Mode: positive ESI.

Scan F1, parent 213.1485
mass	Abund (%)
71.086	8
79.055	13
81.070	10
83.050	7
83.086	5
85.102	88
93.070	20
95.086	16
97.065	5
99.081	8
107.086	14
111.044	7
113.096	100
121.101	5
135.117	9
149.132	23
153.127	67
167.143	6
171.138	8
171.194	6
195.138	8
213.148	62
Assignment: Ion formula C12H21O3+; adduct and structure open. Confidence 0.99. RT 10.0 min.
Peak assignments: 213.148: C12H21O3+ (precursor) | 195.138: C12H19O2+ (H2O lost) | 171.138: C10H19O2+ (C2H2O lost) | 167.143: C11H19O+ (CH2O2 lost) | 153.127: C10H17O+ (C2H4O2 lost) | 149.132: C11H17+ (CH2O2 + H2O lost) | 135.117: C10H15+ (C2H6O3 lost) | 121.101: C9H13+ (C3H8O3 lost) | 113.096: C7H13O+ | 111.044: C6H7O2+ | 107.086: C8H11+ | 99.081: C6H11O+ | 97.065: C6H9O+ | 95.086: C7H11+ | 93.070: C7H9+ | 85.102: C6H13+ | 83.086: C6H11+ | 83.050: C5H7O+ | 81.070: C6H9+ | 79.055: C6H7+ | 71.086: C5H11+

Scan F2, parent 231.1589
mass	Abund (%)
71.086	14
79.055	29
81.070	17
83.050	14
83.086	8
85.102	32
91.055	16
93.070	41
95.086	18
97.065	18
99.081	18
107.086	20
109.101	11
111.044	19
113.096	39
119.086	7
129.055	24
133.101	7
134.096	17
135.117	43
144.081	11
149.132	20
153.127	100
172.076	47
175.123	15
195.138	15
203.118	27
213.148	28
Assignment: Ion C12H23O4+, likely [M+H]+ of C12H22O4; structure open. Confidence 0.92. RT 10.0 min.
Peak assignments: 195.138: C12H19O2+ (2 H2O lost) | 153.127: C10H17O+ (C2H6O3 lost) | 149.132: C11H17+ (CH6O4 lost) | 135.117: C10H15+ (C2H8O4 lost) | 133.101: C10H13+ (C2H10O4 lost) | 129.055: C6H9O3+ | 119.086: C9H11+ | 113.096: C7H13O+ | 111.044: C6H7O2+ | 109.101: C8H13+ | 107.086: C8H11+ | 99.081: C6H11O+ | 97.065: C6H9O+ | 95.086: C7H11+ | 93.070: C7H9+ | 91.055: C7H7+ | 85.102: C6H13+ | 83.086: C6H11+ | 83.050: C5H7O+ | 81.070: C6H9+ | 79.055: C6H7+ | 71.086: C5H11+

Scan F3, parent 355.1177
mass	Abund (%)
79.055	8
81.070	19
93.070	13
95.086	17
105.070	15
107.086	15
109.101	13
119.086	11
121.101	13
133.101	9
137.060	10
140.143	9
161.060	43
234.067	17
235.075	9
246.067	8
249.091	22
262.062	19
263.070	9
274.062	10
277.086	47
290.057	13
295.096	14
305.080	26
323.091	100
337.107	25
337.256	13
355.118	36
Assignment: Ion formula C20H19O6+; adduct and structure open. Confidence 1.00. RT 10.0 min.
Peak assignments: 355.118: C20H19O6+ (precursor) | 337.107: C20H17O5+ (H2O lost) | 323.091: C19H15O5+ (CH4O lost) | 305.080: C19H13O4+ (CH6O2 lost) | 295.096: C18H15O4+ (C2H4O2 lost) | 290.057: C18H10O4+• | 277.086: C18H13O3+ (C2H6O3 lost) | 263.070: C17H11O3+ (C3H8O3 lost) | 262.062: C17H10O3+• | 249.091: C17H13O2+ | 235.075: C16H11O2+ | 234.067: C16H10O2+• | 161.060: C10H9O2+ | 137.060: C8H9O2+ | 133.101: C10H13+ | 121.101: C9H13+ | 119.086: C9H11+ | 109.101: C8H13+ | 107.086: C8H11+ | 105.070: C8H9+ | 95.086: C7H11+ | 93.070: C7H9+ | 81.070: C6H9+ | 79.055: C6H7+

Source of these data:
Organism: Streptomyces scabies
Acquired on: Q Exactive
Medium: OBA
Genotype: knockout
Extract: methanol
Study: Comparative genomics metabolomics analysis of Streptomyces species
